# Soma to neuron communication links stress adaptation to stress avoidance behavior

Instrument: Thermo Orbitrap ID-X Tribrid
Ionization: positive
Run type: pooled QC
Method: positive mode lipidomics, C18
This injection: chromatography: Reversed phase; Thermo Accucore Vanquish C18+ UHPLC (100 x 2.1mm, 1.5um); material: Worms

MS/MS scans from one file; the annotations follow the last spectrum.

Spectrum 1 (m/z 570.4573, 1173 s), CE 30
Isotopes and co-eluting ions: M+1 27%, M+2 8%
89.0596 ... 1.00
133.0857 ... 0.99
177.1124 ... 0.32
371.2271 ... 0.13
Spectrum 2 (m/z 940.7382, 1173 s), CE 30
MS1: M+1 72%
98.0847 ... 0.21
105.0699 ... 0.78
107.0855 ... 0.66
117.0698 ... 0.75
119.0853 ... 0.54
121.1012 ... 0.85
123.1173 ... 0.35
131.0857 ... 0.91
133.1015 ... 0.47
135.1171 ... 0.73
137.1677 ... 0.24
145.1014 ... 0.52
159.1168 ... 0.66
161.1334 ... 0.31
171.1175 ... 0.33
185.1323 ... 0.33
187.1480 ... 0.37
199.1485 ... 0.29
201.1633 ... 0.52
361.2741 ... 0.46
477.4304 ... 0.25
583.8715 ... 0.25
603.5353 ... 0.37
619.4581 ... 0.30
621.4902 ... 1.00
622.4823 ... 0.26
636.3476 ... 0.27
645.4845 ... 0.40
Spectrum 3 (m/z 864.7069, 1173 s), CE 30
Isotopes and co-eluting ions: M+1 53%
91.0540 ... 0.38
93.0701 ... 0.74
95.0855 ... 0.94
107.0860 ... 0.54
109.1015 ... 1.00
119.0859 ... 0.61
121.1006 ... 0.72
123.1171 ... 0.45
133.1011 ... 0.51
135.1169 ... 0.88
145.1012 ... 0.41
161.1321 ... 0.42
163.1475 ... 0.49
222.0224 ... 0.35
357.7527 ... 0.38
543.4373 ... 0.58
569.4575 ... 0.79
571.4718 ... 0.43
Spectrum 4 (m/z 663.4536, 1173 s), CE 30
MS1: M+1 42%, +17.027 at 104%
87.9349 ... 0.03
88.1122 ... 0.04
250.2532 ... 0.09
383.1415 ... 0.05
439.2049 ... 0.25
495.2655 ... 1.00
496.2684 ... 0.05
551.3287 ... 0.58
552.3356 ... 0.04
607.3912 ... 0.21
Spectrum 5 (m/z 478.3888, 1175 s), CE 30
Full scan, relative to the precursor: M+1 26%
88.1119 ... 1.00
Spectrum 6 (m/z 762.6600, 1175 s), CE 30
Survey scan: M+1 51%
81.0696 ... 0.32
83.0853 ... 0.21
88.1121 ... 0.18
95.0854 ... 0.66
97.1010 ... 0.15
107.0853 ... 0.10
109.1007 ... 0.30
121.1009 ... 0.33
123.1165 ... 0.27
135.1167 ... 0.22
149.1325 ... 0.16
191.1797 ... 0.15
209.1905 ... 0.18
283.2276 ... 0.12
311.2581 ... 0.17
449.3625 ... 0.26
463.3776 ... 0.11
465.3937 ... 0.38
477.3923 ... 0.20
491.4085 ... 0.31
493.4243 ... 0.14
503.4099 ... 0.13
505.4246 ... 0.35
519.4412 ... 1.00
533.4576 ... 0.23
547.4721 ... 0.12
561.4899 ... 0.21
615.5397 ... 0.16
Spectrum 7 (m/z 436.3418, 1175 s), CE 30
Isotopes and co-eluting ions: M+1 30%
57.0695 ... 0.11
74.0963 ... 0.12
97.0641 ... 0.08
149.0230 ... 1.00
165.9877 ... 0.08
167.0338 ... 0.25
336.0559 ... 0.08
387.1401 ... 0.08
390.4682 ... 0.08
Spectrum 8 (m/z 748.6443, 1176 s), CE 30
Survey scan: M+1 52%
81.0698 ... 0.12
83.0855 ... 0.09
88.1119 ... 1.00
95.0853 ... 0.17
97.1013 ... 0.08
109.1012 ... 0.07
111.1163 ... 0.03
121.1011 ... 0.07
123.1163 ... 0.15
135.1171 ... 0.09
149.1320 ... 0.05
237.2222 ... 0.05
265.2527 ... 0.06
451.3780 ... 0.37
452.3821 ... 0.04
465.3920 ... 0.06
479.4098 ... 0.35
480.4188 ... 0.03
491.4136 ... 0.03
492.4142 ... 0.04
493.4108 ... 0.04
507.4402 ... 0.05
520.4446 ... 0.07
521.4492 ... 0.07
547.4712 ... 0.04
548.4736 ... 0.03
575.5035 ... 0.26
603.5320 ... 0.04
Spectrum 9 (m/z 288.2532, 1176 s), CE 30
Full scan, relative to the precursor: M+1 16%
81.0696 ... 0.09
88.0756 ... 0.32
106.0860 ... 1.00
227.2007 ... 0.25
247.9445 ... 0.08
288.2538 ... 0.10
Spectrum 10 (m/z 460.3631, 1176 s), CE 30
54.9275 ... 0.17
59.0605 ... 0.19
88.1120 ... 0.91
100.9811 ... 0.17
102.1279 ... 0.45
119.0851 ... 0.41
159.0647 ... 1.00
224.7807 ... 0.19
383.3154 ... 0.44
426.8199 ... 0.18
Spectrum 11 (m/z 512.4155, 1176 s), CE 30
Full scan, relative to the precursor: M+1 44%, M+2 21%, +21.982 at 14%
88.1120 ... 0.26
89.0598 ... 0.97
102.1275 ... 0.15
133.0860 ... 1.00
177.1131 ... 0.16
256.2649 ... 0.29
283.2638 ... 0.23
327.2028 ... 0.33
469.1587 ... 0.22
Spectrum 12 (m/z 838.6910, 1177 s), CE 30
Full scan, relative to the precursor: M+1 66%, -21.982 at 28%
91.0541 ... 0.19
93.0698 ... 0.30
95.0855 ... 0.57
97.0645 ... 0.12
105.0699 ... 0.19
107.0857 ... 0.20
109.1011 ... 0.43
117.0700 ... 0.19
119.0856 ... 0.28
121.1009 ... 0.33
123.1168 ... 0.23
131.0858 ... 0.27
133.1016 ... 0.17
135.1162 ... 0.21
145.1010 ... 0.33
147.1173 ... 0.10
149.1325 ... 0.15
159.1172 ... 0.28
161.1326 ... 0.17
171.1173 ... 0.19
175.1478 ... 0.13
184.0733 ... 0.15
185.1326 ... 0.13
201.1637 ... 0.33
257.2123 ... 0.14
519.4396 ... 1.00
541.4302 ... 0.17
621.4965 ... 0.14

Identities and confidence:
1 (570.4573): C29H64NO9+; most likely C29H60O9 as [M+NH4]+. No structure assigned.
Chance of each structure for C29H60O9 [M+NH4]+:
- CCCCCCCCCCCC(C)OCCOCCOCCOCCOCCOCCOCCOCCO (0.26)
- CCCCCCCCCCCCCOCCOCCOCCOCCOCCOCCOCCOCCO (0.14)
- CCCCCCCCCCC(CC)OCCOCCOCCOCCOCCOCCOCCOCCO (in silico) (0.04)
- CCCCCCC(CCCCCC)OCCOCCOCCOCCOCCOCCOCCOCCO (in silico) (0.03)
- other (0.53)
Assigned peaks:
- 89.0596 C4H9O2+
- 133.0857 C6H13O3+
- 177.1124 C8H17O4+
- 371.2271 C16H35O9+
2 (940.7382): Composition C61H98NO6+; not identified further.
Assigned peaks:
- 105.0699 C8H9+
- 107.0855 C8H11+
- 117.0698 C9H9+
- 119.0853 C9H11+
- 121.1012 C9H13+
- 123.1173 C9H15+
- 131.0857 C10H11+
- 133.1015 C10H13+
- 135.1171 C10H15+
- 145.1014 C11H13+
- 159.1168 C12H15+
- 185.1323 C14H17+
- 187.1480 C14H19+
- 199.1485 C15H19+
- 201.1633 C15H21+
- 361.2741 C23H37O3+
- 477.4304 C31H57O3+
- 603.5353 C42H69NO+•
- 619.4581 C40H61NO4+•
- 621.4902 C44H63NO+•
- 622.4823 C40H64NO4+
3 (864.7069): C55H94NO6+; most likely C55H90O6 as [M+NH4]+. No structure assigned. Class: Glycerolipids.
Assigned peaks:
- 91.0540 C7H7+
- 93.0701 C7H9+
- 95.0855 C7H11+
- 107.0860 C8H11+
- 109.1015 C8H13+
- 119.0859 C9H11+
- 121.1006 C9H13+
- 123.1171 C9H15+
- 133.1011 C10H13+
- 135.1169 C10H15+
- 145.1012 C11H13+
- 161.1321 C12H17+
- 163.1475 C12H19+
- 571.4718 C37H63O4+
4 (663.4536): C42H63O4P, seen as [M+H]+. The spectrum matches Tris(2,4-di-tert-butylphenyl)phosphate, CC(C)(C)c1ccc(OP(=O)(Oc2ccc(C(C)(C)C)cc2C(C)(C)C)Oc2ccc(C(C)(C)C)cc2C(C)(C)C)c(C(C)(C)C)c1 (MSI level 2).
Assigned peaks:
- 495.2655 C30H40O4P+
- 551.3287 C34H48O4P+
- 607.3912 C38H56O4P+ (C4H8 lost)
5 (478.3888): Composition C29H52NO4+; not identified further.
Assigned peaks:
- 88.1119 C5H14N+
6 (762.6600): Composition C47H88NO6+; not identified further.
Assigned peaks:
- 81.0696 C6H9+
- 83.0853 C6H11+
- 95.0854 C7H11+
- 97.1010 C7H13+
- 107.0853 C8H11+
- 109.1007 C8H13+
- 121.1009 C9H13+
- 123.1165 C9H15+
- 135.1167 C10H15+
- 149.1325 C11H17+
- 191.1797 C14H23+
- 209.1905 C14H25O+
- 311.2581 C19H35O3+
- 449.3625 C28H49O4+
- 463.3776 C29H51O4+
- 465.3937 C29H53O4+
- 477.3923 C30H53O4+
- 491.4085 C31H55O4+
- 493.4243 C31H57O4+
- 503.4099 C32H55O4+
- 505.4246 C32H57O4+
- 519.4412 C33H59O4+
- 547.4721 C35H63O4+
7 (436.3418): C26H46NO4+; most likely C26H42O4 as [M+NH4]+. No structure assigned.
Assigned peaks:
- 57.0695 C4H9+
- 97.0641 C6H9O+
- 149.0230 C8H5O3+
- 167.0338 C8H7O4+
8 (748.6443): Composition C46H86NO6+; not identified further.
Assigned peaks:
- 81.0698 C6H9+
- 83.0855 C6H11+
- 95.0853 C7H11+
- 97.1013 C7H13+
- 109.1012 C8H13+
- 121.1011 C9H13+
- 123.1163 C9H15+
- 135.1171 C10H15+
- 149.1320 C11H17+
- 265.2527 C18H33O+
- 451.3780 C28H51O4+
- 465.3920 C29H53O4+
- 479.4098 C30H55O4+
- 507.4402 C32H59O4+
- 575.5035 C37H67O4+
9 (288.2532): Lauryl diethanolamide, CCCCCCCCCCCC(=O)N(CCO)CCO or a close isomer (C16H33NO3, [M+H]+).
Chance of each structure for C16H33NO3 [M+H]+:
- Lauryl diethanolamide, CCCCCCCCCCCC(=O)N(CCO)CCO (0.16)
- other (0.84)
Assigned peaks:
- 81.0696 C6H9+
- 88.0756 C4H10NO+
- 106.0860 C4H12NO2+
- 227.2007 C14H27O2+ (C2H7NO lost)
- 288.2538 C16H34NO3+ precursor
10 (460.3631): Composition C25H50NO6+; not identified further.
Assigned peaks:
- 119.0851 C9H11+
- 159.0647 C7H11O4+
- 383.3154 C23H43O4+ (C2H7NO2 lost)
11 (512.4155): Composition C26H58NO8+; not identified further. Class: Organooxygen compounds.
Assigned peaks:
- 89.0598 C4H9O2+
- 133.0860 C6H13O3+
12 (838.6910): C53H92NO6+; most likely C53H88O6 as [M+NH4]+. No structure assigned.
Assigned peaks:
- 91.0541 C7H7+
- 93.0698 C7H9+
- 95.0855 C7H11+
- 97.0645 C6H9O+
- 105.0699 C8H9+
- 107.0857 C8H11+
- 109.1011 C8H13+
- 117.0700 C9H9+
- 119.0856 C9H11+
- 121.1009 C9H13+
- 123.1168 C9H15+
- 131.0858 C10H11+
- 133.1016 C10H13+
- 135.1162 C10H15+
- 145.1010 C11H13+
- 147.1173 C11H15+
- 149.1325 C11H17+
- 159.1172 C12H15+
- 161.1326 C12H17+
- 171.1173 C13H15+
- 175.1478 C13H19+
- 184.0733 C9H12O4+•
- 185.1326 C14H17+
- 201.1637 C15H21+
- 257.2123 C18H27N+•
- 519.4396 C33H59O4+
- 621.4965 C37H67NO6+•
